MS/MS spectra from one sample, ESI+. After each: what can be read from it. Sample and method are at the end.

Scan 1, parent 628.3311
strong (>30%): 415.219 [C18H31N4O7+] 284.124 [C12H18N3O5+] 155.082 [C7H11N2O2+]
medium (5-30%): 86.097 [C5H12N+] 243.133 [C11H19N2O4+] 186.124 [C8H16N3O2+] 187.071 [C7H11N2O4+] 159.077 [C6H11N2O3+] 127.087 [C6H11N2O+] 256.129 [C11H18N3O4+] 120.081 [C8H10N+] 110.072 [C5H8N3+] 197.128 [C10H17N2O2+] 136.076 [C8H10NO+] 116.071 [C5H10NO2+] 141.102 [C7H13N2O+]
weak (<5%): 397.209 [C18H29N4O6+] 213.159
Interpretation: Ion C27H46N7O10+, likely [M+H]+ of C27H45N7O10; structure open. Confidence 0.94. Elutes at 127 s.
Candidates for C27H45N7O10 [M+H]+, with the chance of each: CCC(C)C(NC(=O)C(CCC(=O)O)NC(=O)CNC(=O)C1CCCN1C(=O)C(NC(=O)C(N)CC(N)=O)C(C)C)C(=O)O (in silico) (8%); CC(C)CC(NC(=O)C(CCC(=O)O)NC(=O)CNC(=O)C1CCCN1C(=O)C(NC(=O)C(N)CC(N)=O)C(C)C)C(=O)O (in silico) (3%); none of these (89%)

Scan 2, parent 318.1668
strong (>30%): 173.092 [C7H13N2O3+ (C6H11NO3 lost)] 201.087 [C8H13N2O4+ (C5H11NO2 lost)] 102.055 [C4H8NO2+] 155.082 [C7H11N2O2+ (C6H13NO4 lost)] 118.086 [C5H12NO2+]
medium (5-30%): 86.097 [C5H12N+] 229.118 [C10H17N2O4+ (C3H7NO2 lost)] 84.045 [C4H6NO+] 185.165 [C10H21N2O+ (C3H3NO5 lost)] 183.113 [C9H15N2O2+ (C4H9NO4 lost)] 183.077 [C8H11N2O3+ (C5H13NO3 lost)] 138.055 [C7H8NO2+ (C6H16N2O4 lost)]
weak (<5%): 157.133 [C8H17N2O+ (C5H7NO5 lost)] 110.060 [C6H8NO+] 205.082 130.050
Interpretation: Ion C13H24N3O6+, likely [M+H]+ of C13H23N3O6; structure open. Confidence 0.98. Elutes at 49 s.
Candidates for C13H23N3O6 [M+H]+, with the chance of each: Ala-Glu-Val, CC(N)C(=O)NC(CCC(=O)O)C(=O)NC(C(=O)O)C(C)C (32%); none of these (68%)

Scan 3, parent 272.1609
strong (>30%): 173.092 [C7H13N2O3+ (C5H9NO lost)] 116.071 [C5H10NO2+ (C7H12N2O2 lost)] 255.134 [C12H19N2O4+ (NH3 lost)] 272.160 [C12H22N3O4+ (precursor)]
medium (5-30%): 100.076 [C5H10NO+ (C7H12N2O3 lost)] 157.097 [C7H13N2O2+ (C5H9NO2 lost)] 158.081 [C7H12NO3+ (C5H10N2O lost)] 126.066 [C5H8N3O+ (C7H14O3 lost)] 140.071 [C7H10NO2+ (C5H12N2O2 lost)] 127.087 [C6H11N2O+ (C6H11NO3 lost)]
weak (<5%): 112.076 [C6H10NO+ (C6H12N2O3 lost)] 139.087 [C7H11N2O+ (C5H11NO3 lost)] 171.076
Interpretation: Ion C12H22N3O4+, likely [M+H]+ of C12H21N3O4; structure open. Confidence 1.00. Elutes at 37 s.

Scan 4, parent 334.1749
strong (>30%): 221.092 [C11H13N2O3+ (C6H11NO lost)] 175.087 [C10H11N2O+ (C7H13NO3 lost)] 86.097 [C5H12N+]
medium (5-30%): 203.082 [C11H11N2O2+ (C6H13NO2 lost)] 159.092 [C10H11N2+ (C7H13NO4 lost)] 130.065 [C9H8N+] 158.060 [C10H8NO+ (C7H16N2O3 lost)] 110.071 [C5H8N3+] 334.175 [C17H24N3O4+ (precursor)] 317.115 204.066 [C11H10NO3+ (C6H14N2O lost)] 136.076 [C8H10NO+ (C9H14N2O3 lost)]
weak (<5%): 157.076 [C10H9N2+ (C7H15NO4 lost)] 299.140 170.060 171.113 316.166 129.103
Interpretation: Ion C17H24N3O4+, likely [M+H]+ of C17H23N3O4; structure open. Confidence 0.94. Elutes at 119 s.
Candidates for C17H23N3O4 [M+H]+, with the chance of each: CC(C)CC(N)C(=O)NC(CC1C(=O)Nc2ccccc21)C(=O)O (in silico) (11%); none of these (89%)

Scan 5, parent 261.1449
strong (>30%): 86.097 [C5H12N+ (C6H9NO5 lost)]
medium (5-30%): 148.061 [C5H10NO4+ (C6H11NO lost)] 261.145 [C11H21N2O5+ (precursor)]
weak (<5%): 84.081 [C5H10N+ (C6H11NO5 lost)] 130.050 [C5H8NO3+ (C6H13NO2 lost)]
Interpretation: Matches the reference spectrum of Leu-Glu. Formula C11H20N2O5, ion [M+H]+, structure CC(C)CC(N)C(=O)NC(CCC(=O)O)C(=O)O. The spectrum does not separate it from Isoleucylglutamate (CCC(C)C(N)C(=O)NC(CCC(=O)O)C(=O)O). Elutes at 39 s.

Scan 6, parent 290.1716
strong (>30%): 145.097 [C6H13N2O2+ (C6H11NO3 lost)] 173.092 [C7H13N2O3+ (C5H11NO2 lost)] 100.076 [C5H10NO+ (C7H14N2O4 lost)]
medium (5-30%): 219.134 [C9H19N2O4+ (C3H5NO lost)] 118.086 [C5H12NO2+ (C7H12N2O3 lost)] 86.097 [C5H12N+] 272.161 [C12H22N3O4+ (H2O lost)] 127.087 [C6H11N2O+ (C6H13NO4 lost)] 110.060 [C6H8NO+ (C6H16N2O4 lost)] 159.077 [C6H11N2O3+ (C6H13NO2 lost)] 229.118 [C10H17N2O4+ (C2H7NO lost)] 183.114 [C9H15N2O2+ (C3H9NO3 lost)] 83.061 [C4H7N2+] 155.082 [C7H11N2O2+ (C5H13NO3 lost)] 201.124 [C9H17N2O3+ (C3H7NO2 lost)] 173.129 [C8H17N2O2+ (C4H7NO3 lost)] 101.071 [C4H9N2O+ (C8H15NO4 lost)] 174.039
Interpretation: Ion C12H24N3O5+, likely [M+H]+ of C12H23N3O5; structure open. Confidence 1.00. Elutes at 47 s.

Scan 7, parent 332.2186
strong (>30%): 173.129 [C8H17N2O2+ (C7H13NO3 lost)] 86.097 [C5H12N+] 187.144 [C9H19N2O2+ (C6H11NO3 lost)] 201.124 [C9H17N2O3+ (C6H13NO2 lost)] 215.139 [C10H19N2O3+ (C5H11NO2 lost)] 219.134 [C9H19N2O4+ (C6H11NO lost)]
medium (5-30%): 233.150 [C10H21N2O4+ (C5H9NO lost)] 128.107 [C7H14NO+] 142.123 [C8H16NO+ (C7H14N2O4 lost)] 101.071 [C4H9N2O+] 314.208 [C15H28N3O4+ (H2O lost)] 152.107 [C9H14NO+ (C6H16N2O4 lost)] 132.102 [C6H14NO2+] 118.086 [C5H12NO2+] 183.113 [C9H15N2O2+ (C6H15NO3 lost)] 197.129 [C10H17N2O2+ (C5H13NO3 lost)]
weak (<5%): 169.133 [C9H17N2O+ (C6H13NO4 lost)] 125.108 [C7H13N2+]
Interpretation: Ion C15H30N3O5+, likely [M+H]+ of C15H29N3O5; structure open. Confidence 0.99. Elutes at 125 s.
Candidates for C15H29N3O5 [M+H]+, with the chance of each: Val-Thr-Ile, CCC(C)C(NC(=O)C(NC(=O)C(N)C(C)C)C(C)O)C(=O)O (8%); Val-Thr-Leu, CC(C)CC(NC(=O)C(NC(=O)C(N)C(C)C)C(C)O)C(=O)O (6%); none of these (86%)

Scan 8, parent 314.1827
strong (>30%): 314.182 [C13H24N5O4+ (precursor)] 116.071 [C5H10NO2+ (C8H14N4O2 lost)]
medium (5-30%): 217.130 [C8H17N4O3+ (C5H7NO lost)] 255.134 [C12H19N2O4+ (CH5N3 lost)] 199.119 [C8H15N4O2+ (C5H9NO2 lost)] 139.087 [C7H11N2O+ (C6H13N3O3 lost)] 142.098 [C6H12N3O+ (C7H12N2O3 lost)] 157.098 [C7H13N2O2+ (C6H11N3O2 lost)] 115.087 [C5H11N2O+ (C8H13N3O3 lost)] 100.076 [C5H10NO+] 158.081 [C7H12NO3+ (C6H12N4O lost)] 182.092 [C8H12N3O2+ (C5H12N2O2 lost)]
weak (<5%): 173.092 [C7H13N2O3+ (C6H11N3O lost)] 112.087 [C5H10N3+] 112.076 [C6H10NO+] 82.065 [C5H8N+] 84.081 [C5H10N+] 110.071 [C5H8N3+]
Interpretation: Ion C13H24N5O4+, likely [M+H]+ of C13H23N5O4; structure open. Confidence 0.98. Elutes at 49 s.
Candidates for C13H23N5O4 [M+H]+, with the chance of each: NC(N)=NCCCCC(=O)NCC(=O)N1CCCC1C(=O)O (in silico) (20%); none of these (80%)

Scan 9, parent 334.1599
strong (>30%): 118.086 [C5H12NO2+] 189.087 [C7H13N2O4+ (C6H11NO3 lost)] 217.082 [C8H13N2O5+ (C5H11NO2 lost)] 201.124 [C9H17N2O3+ (C4H7NO4 lost)] 171.077 [C7H11N2O3+ (C6H13NO4 lost)] 126.055 [C6H8NO2+]
medium (5-30%): 86.097 [C5H12N+] 199.071 [C8H11N2O4+ (C5H13NO3 lost)] 144.066 [C6H10NO3+ (C7H14N2O4 lost)] 129.066 [C5H9N2O2+] 84.045 [C4H6NO+] 229.119 [C10H17N2O4+ (C3H7NO3 lost)] 141.102 [C7H13N2O+ (C6H11NO6 lost)] 233.114 [C9H17N2O5+ (C4H7NO2 lost)] 154.050 [C7H8NO3+ (C6H16N2O4 lost)] 205.118 [C8H17N2O4+ (C5H7NO3 lost)] 187.107 [C8H15N2O3+ (C5H9NO4 lost)] 316.150 [C13H22N3O6+ (H2O lost)]
Interpretation: Ion C13H24N3O7+, likely [M+H]+ of C13H23N3O7; structure open. Confidence 0.99. Elutes at 46 s.
Candidates for C13H23N3O7 [M+H]+, with the chance of each: Thr-Asp-Val, CC(C)C(NC(=O)C(CC(=O)O)NC(=O)C(N)C(C)O)C(=O)O (30%); Asp-Thr-Val, CC(C)C(NC(=O)C(NC(=O)C(N)CC(=O)O)C(C)O)C(=O)O (5%); none of these (65%)

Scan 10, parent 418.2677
strong (>30%): 418.267 [C18H36N5O6+ (precursor)] 86.097 [C5H12N+] 147.113 [C6H15N2O2+] 129.102 [C6H13N2O+]
medium (5-30%): 84.081 [C5H10N+] 130.086 [C6H12NO2+] 159.077 [C6H11N2O3+] 143.118 [C7H15N2O+] 260.198 [C12H26N3O3+ (C6H10N2O3 lost)] 171.113 [C8H15N2O2+] 131.082 [C5H11N2O2+] 317.219 [C14H29N4O4+ (C4H7NO2 lost)] 204.135 [C8H18N3O3+]
weak (<5%): 187.144 [C9H19N2O2+] 230.114 [C9H16N3O4+ (C9H20N2O2 lost)] 156.077 [C6H10N3O2+] 175.118 400.255 [C18H34N5O5+ (H2O lost)]
Interpretation: Ion C18H36N5O6+, likely [M+H]+ of C18H35N5O6; structure open. Confidence 0.96. Elutes at 37 s.

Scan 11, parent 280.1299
strong (>30%): 120.081 [C8H10N+ (C5H8N2O4 lost)] 133.061 [C4H9N2O3+ (C9H9NO lost)]
medium (5-30%): 263.103 [C13H15N2O4+ (NH3 lost)] 280.130 [C13H18N3O4+ (precursor)] 165.055 [C9H9O3+ (C4H9N3O lost)]
weak (<5%): 87.056 123.044
Interpretation: Composition C13H18N3O4+; not identified further. Confidence 1.00. Elutes at 44 s.

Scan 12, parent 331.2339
strong (>30%): 110.071 [C5H8N3+] 331.235 [C15H31N4O4+ (precursor)] 147.113 [C6H15N2O2+ (C9H16N2O2 lost)] 187.108 [C8H15N2O3+ (C7H16N2O lost)] 86.097 [C5H12N+] 130.087 [C6H12NO2+] 157.134 [C8H17N2O+ (C7H14N2O3 lost)] 84.081 [C5H10N+] 129.103 [C6H13N2O+] 171.149 [C9H19N2O+ (C6H12N2O3 lost)]
medium (5-30%): 133.061 [C4H9N2O3+ (C11H22N2O lost)] 139.098 [C6H11N4+ (C9H20O4 lost)] 122.071 [C6H8N3+] 136.076 [C8H10NO+ (C7H21N3O3 lost)] 199.144 [C10H19N2O2+ (C5H12N2O2 lost)] 175.119 [C6H15N4O2+ (C9H16O2 lost)] 100.076 [C5H10NO+] 143.118 [C7H15N2O+ (C8H16N2O3 lost)]
Interpretation: Ion C15H31N4O4+, likely [M+H]+ of C15H30N4O4; structure open. Likely class: Polypeptides. Confidence 0.96. Elutes at 35 s.

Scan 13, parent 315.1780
strong (>30%): 272.172 [C11H22N5O3+ (HNCO lost)] 315.178 [C12H23N6O4+ (precursor)] 298.151 [C12H20N5O4+ (NH3 lost)] 175.119 [C6H15N4O2+ (C6H8N2O2 lost)]
medium (5-30%): 116.071 [C5H10NO2+ (C7H13N5O2 lost)] 218.125 [C7H16N5O3+ (C5H7NO lost)] 200.115 [C7H14N5O2+ (C5H9NO2 lost)] 239.103 137.046 [C5H5N4O+ (C7H18N2O3 lost)] 115.087 [C5H11N2O+] 255.145 [C11H19N4O3+ (CH4N2O lost)] 183.088 [C7H11N4O2+ (C5H12N2O2 lost)] 213.124 [C10H17N2O3+ (C2H6N4O lost)] 112.087 [C5H10N3+] 138.050 158.093 [C6H12N3O2+ (C6H11N3O2 lost)] 157.109 [C6H13N4O+ (C6H10N2O3 lost)] 201.099 [C7H13N4O3+ (C5H10N2O lost)]
Interpretation: Ion C12H23N6O4+, likely [M+H]+ of C12H22N6O4; structure open. Confidence 0.99. Elutes at 40 s.

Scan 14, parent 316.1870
strong (>30%): 217.119 [C9H17N2O4+ (C5H9NO lost)] 299.160 [C14H23N2O5+ (NH3 lost)] 316.187 [C14H26N3O5+ (precursor)]
medium (5-30%): 100.076 [C5H10NO+]
weak (<5%): 199.108 [C9H15N2O3+ (C5H11NO2 lost)] 197.129 [C10H17N2O2+ (C4H9NO3 lost)] 252.099 156.138 116.071 152.107
Interpretation: Ion C14H26N3O5+, likely [M+H]+ of C14H25N3O5; structure open. Confidence 0.99. Elutes at 39 s.

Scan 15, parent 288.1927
strong (>30%): 129.102 [C6H13N2O+ (C7H13NO3 lost)] 143.118 [C7H15N2O+ (C6H11NO3 lost)] 86.097 [C5H12N+]
medium (5-30%): 157.097 [C7H13N2O2+ (C6H13NO2 lost)] 171.113 [C8H15N2O2+ (C5H11NO2 lost)] 132.102 [C6H14NO2+ (C7H12N2O2 lost)] 189.124 [C8H17N2O3+ (C5H9NO lost)] 118.086 [C5H12NO2+ (C8H14N2O2 lost)] 175.108 [C7H15N2O3+ (C6H11NO lost)]
weak (<5%): 197.129 [C10H17N2O2+ (C3H9NO2 lost)] 288.193 [C13H26N3O4+ (precursor)]
Interpretation: Ion C13H26N3O4+, likely [M+H]+ of C13H25N3O4; structure open. Confidence 0.98. Elutes at 125 s.
Candidates for C13H25N3O4 [M+H]+, with the chance of each: Gly-Val-Leu, CC(C)CC(NC(=O)C(NC(=O)CN)C(C)C)C(=O)O (10%); Gly-Leu-Val, CC(C)CC(NC(=O)CN)C(=O)NC(C(=O)O)C(C)C (8%); Leu-Gly-Val, CC(C)CC(N)C(=O)NCC(=O)NC(C(=O)O)C(C)C (7%); Gly-Ile-Val, CCC(C)C(NC(=O)CN)C(=O)NC(C(=O)O)C(C)C (6%); Gly-Val-Ile, CCC(C)C(NC(=O)C(NC(=O)CN)C(C)C)C(=O)O (5%); none of these (64%)

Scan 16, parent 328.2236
strong (>30%): 213.160 [C11H21N2O2+ (C5H9NO2 lost)] 86.097 [C5H12N+] 116.071 [C5H10NO2+] 215.139 [C10H19N2O3+ (C6H11NO lost)] 229.155 [C11H21N2O3+ (C5H9NO lost)]
medium (5-30%): 328.223 [C16H30N3O4+ (precursor)] 196.133 [C11H18NO2+ (C5H12N2O2 lost)] 100.076 [C5H10NO+] 211.144 [C11H19N2O2+ (C5H11NO2 lost)] 167.154 [C10H19N2+ (C6H11NO4 lost)] 183.149 [C10H19N2O+ (C6H11NO3 lost)]
weak (<5%): 311.197 [C16H27N2O4+ (NH3 lost)] 168.139 [C10H18NO+ (C6H12N2O3 lost)] 169.134 97.065
Interpretation: Ion C16H30N3O4+, likely [M+H]+ of C16H29N3O4; structure open. Confidence 0.97. Elutes at 126 s.
Candidates for C16H29N3O4 [M+H]+, with the chance of each: Val-Leu-Pro, CC(C)CC(NC(=O)C(N)C(C)C)C(=O)N1CCCC1C(=O)O (15%); Val-Ile-Pro, CCC(C)C(NC(=O)C(N)C(C)C)C(=O)N1CCCC1C(=O)O (10%); Ile-Val-Pro, CCC(C)C(N)C(=O)NC(C(=O)N1CCCC1C(=O)O)C(C)C (5%); Leu-Val-Pro, CC(C)CC(N)C(=O)NC(C(=O)N1CCCC1C(=O)O)C(C)C (5%); none of these (65%)

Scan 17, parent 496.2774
strong (>30%): 223.108 [C11H15N2O3+] 496.278 [C23H38N5O7+ (precursor)] 147.113 [C6H15N2O2+] 251.103 [C12H15N2O4+]
medium (5-30%): 129.102 [C6H13N2O+] 246.181 [C11H24N3O3+] 84.081 [C5H10N+] 130.086 [C6H12NO2+] 136.076 [C8H10NO+] 178.087 [C10H12NO2+] 87.056 [C3H7N2O+]
weak (<5%): 228.171 [C11H22N3O2+]
Interpretation: Composition C23H38N5O7+; not identified further. Confidence 1.00. Elutes at 45 s.

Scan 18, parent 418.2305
strong (>30%): 187.144 [C9H19N2O2+] 204.098 [C7H14N3O4+] 187.072 [C7H11N2O4+] 170.045 [C7H8NO4+]
medium (5-30%): 215.139 [C10H19N2O3+] 86.097 [C5H12N+] 87.055 [C3H7N2O+] 101.071 [C4H9N2O+] 124.039 [C6H6NO2+] 145.061 [C5H9N2O3+] 330.166 [C14H24N3O6+ (C3H8N2O lost)] 186.088 [C7H12N3O3+] 158.093 [C6H12N3O2+] 329.183 [C14H25N4O5+ (C3H7NO2 lost)] 143.118 [C7H15N2O+]
weak (<5%): 169.061 [C7H9N2O3+] 228.135 142.123
Interpretation: Ion C17H32N5O7+, likely [M+H]+ of C17H31N5O7; structure open. Confidence 0.97. Elutes at 73 s.
Candidates for C17H31N5O7 [M+H]+, with the chance of each: CC(C)CC(NC(=O)C(N)C(C)O)C(=O)NC(CC(N)=O)C(=O)NC(C)C(=O)O (in silico) (10%); CCC(C)C(NC(=O)C(N)C(C)O)C(=O)NC(CC(N)=O)C(=O)NC(C)C(=O)O (in silico) (4%); none of these (86%)

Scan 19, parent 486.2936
strong (>30%): 215.139 [C10H19N2O3+]
medium (5-30%): 302.171 [C13H24N3O5+ (C9H16N2O2 lost)] 86.097 [C5H12N+] 185.092 [C8H13N2O3+] 157.097 [C7H13N2O2+] 185.129 [C9H17N2O2+] 284.161 [C13H22N3O4+] 187.108 [C8H15N2O3+] 157.134 [C8H17N2O+]
weak (<5%): 272.161 169.134 468.284 136.076
Interpretation: Ion C22H40N5O7+, likely [M+H]+ of C22H39N5O7; structure open. Confidence 0.97. Elutes at 126 s.
Candidates for C22H39N5O7 [M+H]+, with the chance of each: CC(C)CC(N)C(=O)NC(C)C(=O)NC(CO)C(=O)N1CCCC1C(=O)NC(C(=O)O)C(C)C (in silico) (9%); CC(C)CC(NC(=O)C(C)N)C(=O)NC(CO)C(=O)N1CCCC1C(=O)NC(C(=O)O)C(C)C (in silico) (3%); none of these (88%)

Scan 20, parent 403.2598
strong (>30%): 86.097 [C5H12N+]
medium (5-30%): 215.139 [C10H19N2O3+ (C13H16O lost)] 187.144 [C9H19N2O2+] 143.118 [C7H15N2O+] 142.123 [C8H16NO+] 189.123 [C8H17N2O3+] 132.102 [C6H14NO2+] 173.129 [C8H17N2O2+] 233.149 [C10H21N2O4+ (C13H14 lost)] 290.171 159.077 [C6H11N2O3+] 171.113 [C8H15N2O2+] 201.124 [C9H17N2O3+] 203.139 [C9H19N2O3+] 385.247
weak (<5%): 116.071 272.162 131.082
Interpretation: Best formula C23H34N2O4 as [M+H]+; not identified further. Elutes at 128 s.

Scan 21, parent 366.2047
strong (>30%): 173.129 [C8H17N2O2+ (C10H11NO3 lost)] 201.124 [C9H17N2O3+ (C9H11NO2 lost)] 136.076 [C8H10NO+]
medium (5-30%): 120.045 [C7H6NO+] 207.113 [C11H15N2O2+ (C7H13NO3 lost)] 120.081 [C8H10N+] 128.107 [C7H14NO+] 166.087 [C9H12NO2+] 86.097 [C5H12N+] 267.134 [C13H19N2O4+ (C5H9NO lost)] 101.071 [C4H9N2O+] 221.129 [C12H17N2O2+ (C6H11NO3 lost)] 110.072 [C5H8N3+] 129.103 [C6H13N2O+] 249.125
weak (<5%): 235.110 84.081 [C5H10N+] 229.119
Interpretation: Ion C18H28N3O5+, likely [M+H]+ of C18H27N3O5; structure open. Confidence 0.97. Elutes at 128 s.
Candidates for C18H27N3O5 [M+H]+, with the chance of each: Val-Thr-Phe, CC(C)C(N)C(=O)NC(C(=O)NC(Cc1ccccc1)C(=O)O)C(C)O (44%); none of these (56%)

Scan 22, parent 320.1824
strong (>30%): 173.129 [C8H17N2O2+ (C5H9NO4 lost)] 86.097 [C5H12N+] 130.086 [C6H12NO2+ (C7H14N2O4 lost)] 175.108 [C7H15N2O3+ (C6H11NO3 lost)] 203.103 [C8H15N2O4+ (C5H11NO2 lost)] 201.123 [C9H17N2O3+ (C4H9NO3 lost)]
medium (5-30%): 258.145 [C11H20N3O4+ (C2H6O2 lost)] 157.098 [C7H13N2O2+ (C6H13NO4 lost)] 219.134 [C9H19N2O4+ (C4H7NO2 lost)] 171.077 [C7H11N2O3+ (C6H15NO3 lost)] 189.087 [C7H13N2O4+ (C6H13NO2 lost)] 284.161 [C13H22N3O4+ (2 H2O lost)] 207.098 [C7H15N2O5+ (C6H11NO lost)] 120.066 [C4H10NO3+] 185.092 [C8H13N2O3+ (C5H13NO3 lost)] 118.086 [C5H12NO2+] 112.076 [C6H10NO+] 302.171 [C13H24N3O5+ (H2O lost)]
Interpretation: Ion C13H26N3O6+, likely [M+H]+ of C13H25N3O6; structure open. Confidence 0.96. Elutes at 48 s.

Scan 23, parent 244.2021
strong (>30%): 244.202 [C12H26N3O2+ (precursor)] 100.076 [C5H10NO+ (C7H16N2O lost)] 114.092 [C6H12NO+ (C6H14N2O lost)]
medium (5-30%): 128.107 [C7H14NO+ (C5H12N2O lost)] 227.175 [C12H23N2O2+ (NH3 lost)]
weak (<5%): 86.097 [C5H12N+ (C7H14N2O2 lost)] 84.081 [C5H10N+ (C7H16N2O2 lost)] 226.192 129.103
Interpretation: Composition C12H26N3O2+; not identified further. Confidence 1.00. Elutes at 41 s.

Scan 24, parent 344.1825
strong (>30%): 245.114 [C10H17N2O5+ (C5H9NO lost)] 327.156 [C15H23N2O6+ (NH3 lost)] 344.182 [C15H26N3O6+ (precursor)]
medium (5-30%): 143.118 [C7H15N2O+] 100.076 [C5H10NO+] 116.071 [C5H10NO2+] 129.103 [C6H13N2O+]
weak (<5%): 148.061 [C5H10NO4+ (C10H16N2O2 lost)] 152.107 84.081
Interpretation: Ion C15H26N3O6+, likely [M+H]+ of C15H25N3O6; structure open. Confidence 0.92. Elutes at 43 s.

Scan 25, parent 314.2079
strong (>30%): 199.144 [C10H19N2O2+ (C5H9NO2 lost)] 116.071 [C5H10NO2+ (C10H18N2O2 lost)]
medium (5-30%): 215.139 [C10H19N2O3+ (C5H9NO lost)] 182.118 [C10H16NO2+ (C5H12N2O2 lost)] 314.208 [C15H28N3O4+ (precursor)] 100.076 [C5H10NO+] 153.139 [C9H17N2+ (C6H11NO4 lost)] 297.182 [C15H25N2O4+ (NH3 lost)]
weak (<5%): 154.123 [C9H16NO+ (C6H12N2O3 lost)] 86.097
Interpretation: Ion C15H28N3O4+, likely [M+H]+ of C15H27N3O4; structure open. Confidence 0.99. Elutes at 123 s.

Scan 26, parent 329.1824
strong (>30%): 100.076 [C5H10NO+] 87.055 [C3H7N2O+] 329.182 [C14H25N4O5+ (precursor)] 187.108 [C8H15N2O3+ (C6H10N2O2 lost)] 230.114 [C9H16N3O4+ (C5H9NO lost)] 196.061 [C9H10NO4+ (C5H15N3O lost)] 195.077 [C9H11N2O3+ (C5H14N2O2 lost)] 213.087 [C9H13N2O4+ (C5H12N2O lost)]
medium (5-30%): 212.103 [C9H14N3O3+ (C5H11NO2 lost)] 197.092 [C9H13N2O3+ (C5H12N2O2 lost)] 116.071 [C5H10NO2+] 186.124 [C8H16N3O2+ (C6H9NO3 lost)] 171.077 [C7H11N2O3+ (C7H14N2O2 lost)] 214.119 [C9H16N3O3+ (C5H9NO2 lost)] 99.092 [C5H11N2+] 196.108 [C9H14N3O2+ (C5H11NO3 lost)] 151.087 [C8H11N2O+ (C6H14N2O4 lost)] 312.154
Interpretation: Ion C14H25N4O5+, likely [M+H]+ of C14H24N4O5; structure open. Confidence 1.00. Elutes at 36 s.
Candidates for C14H24N4O5 [M+H]+, with the chance of each: Val-Asn-Pro, CC(C)C(N)C(=O)NC(CC(N)=O)C(=O)N1CCCC1C(=O)O (15%); NCCCCC(=O)NC(CC(N)=O)C(=O)N1CCCC1C(=O)O (in silico) (8%); none of these (77%)

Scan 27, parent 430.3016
strong (>30%): 430.303 [C20H40N5O5+ (precursor)] 157.134 [C8H17N2O+] 147.113 [C6H15N2O2+] 185.129 [C9H17N2O2+] 246.182 [C11H24N3O3+ (C9H16N2O2 lost)] 129.102 [C6H13N2O+]
medium (5-30%): 86.097 [C5H12N+] 130.086 [C6H12NO2+] 84.081 [C5H10N+] 228.171 [C11H22N3O2+] 120.081 [C8H10N+]
weak (<5%): 284.197 [C14H26N3O3+ (C6H14N2O2 lost)] 166.086 [C9H12NO2+] 239.176 [C13H23N2O2+ (C7H17N3O3 lost)] 185.165 [C10H21N2O+] 359.268 143.119 [C7H15N2O+] 350.668
Interpretation: Ion C20H40N5O5+, likely [M+H]+ of C20H39N5O5; structure open. Confidence 0.99. Elutes at 53 s.
Candidates for C20H39N5O5 [M+H]+, with the chance of each: CC(C)CC(NC(=O)C(C)N)C(=O)NC(C(=O)NC(CCCCN)C(=O)O)C(C)C (in silico) (8%); CCC(C)C(NC(=O)C(C)N)C(=O)NC(C(=O)NC(CCCCN)C(=O)O)C(C)C (in silico) (5%); none of these (87%)

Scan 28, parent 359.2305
strong (>30%): 86.097 [C5H12N+] 242.150 [C11H20N3O3+ (C5H11NO2 lost)]
medium (5-30%): 228.135 [C10H18N3O3+ (C6H13NO2 lost)] 131.118 [C6H15N2O+] 225.124 [C11H17N2O3+ (C5H14N2O2 lost)] 229.119 [C10H17N2O4+ (C6H14N2O lost)] 183.113 [C9H15N2O2+ (C7H16N2O3 lost)] 118.086 [C5H12NO2+] 246.145 [C10H20N3O4+ (C6H11NO lost)] 208.097 196.145 [C10H18N3O+ (C6H13NO4 lost)]
weak (<5%): 197.129 [C10H17N2O2+ (C6H14N2O3 lost)] 120.081 [C8H10N+] 359.229 [C16H31N4O5+ (precursor)] 84.045 341.219 214.155 83.061
Interpretation: Ion C16H31N4O5+, likely [M+H]+ of C16H30N4O5; structure open. Confidence 1.00. Elutes at 124 s.
Candidates for C16H30N4O5 [M+H]+, with the chance of each: Ile-Gln-Val, CCC(C)C(N)C(=O)NC(CCC(N)=O)C(=O)NC(C(=O)O)C(C)C (19%); Leu-Gln-Val, CC(C)CC(N)C(=O)NC(CCC(N)=O)C(=O)NC(C(=O)O)C(C)C (11%); none of these (70%)

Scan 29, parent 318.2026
strong (>30%): 173.129 [C8H17N2O2+ (C6H11NO3 lost)] 159.113 [C7H15N2O2+ (C7H13NO3 lost)] 86.097 [C5H12N+]
medium (5-30%): 201.124 [C9H17N2O3+ (C5H11NO2 lost)] 187.108 [C8H15N2O3+ (C6H13NO2 lost)] 102.091 [C5H12NO+] 219.134 [C9H19N2O4+ (C5H9NO lost)] 103.095 87.055 [C3H7N2O+] 120.081 [C8H10N+ (C6H18N2O5 lost)] 132.102 [C6H14NO2+ (C8H14N2O3 lost)] 84.081 [C5H10N+] 118.086 [C5H12NO2+]
weak (<5%): 231.170 [C11H23N2O3+ (C3H5NO2 lost)] 123.117 [C9H15+ (C5H13N3O5 lost)] 128.107 [C7H14NO+ (C7H14N2O4 lost)] 193.097 205.118
Interpretation: Ion C14H28N3O5+, likely [M+H]+ of C14H27N3O5; structure open. Likely class: Carboxylic acids and derivatives. Confidence 0.99. Elutes at 126 s.
Candidates for C14H27N3O5 [M+H]+, with the chance of each: Ser-Val-Ile, CCC(C)C(NC(=O)C(NC(=O)C(N)CO)C(C)C)C(=O)O (14%); Ser-Val-Leu, CC(C)CC(NC(=O)C(NC(=O)C(N)CO)C(C)C)C(=O)O (6%); Ser-Leu-Val, CC(C)CC(NC(=O)C(N)CO)C(=O)NC(C(=O)O)C(C)C (5%); Ser-Ile-Val, CCC(C)C(NC(=O)C(N)CO)C(=O)NC(C(=O)O)C(C)C (3%); none of these (72%)

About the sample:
Organism or sample type: Mus musculus
Mass spectrometer: Q Exactive
Preparation in this study: Fecal extracts analysed by untargeted LC-MS/MS on a Q Exactive.
Study design: Fecal metabolomics of mice on normal chow or high-fat diet, given a bile salt hydrolase (BSH) treatment, an inactive BSH control, or a vehicle. The design tests how BSH activity and diet change the fecal metabolome.
Medium: high-fat diet
Treatment: BSH active (BSH+)
Material: feces
Data set: BSH diet mouse fecal QE
MassIVE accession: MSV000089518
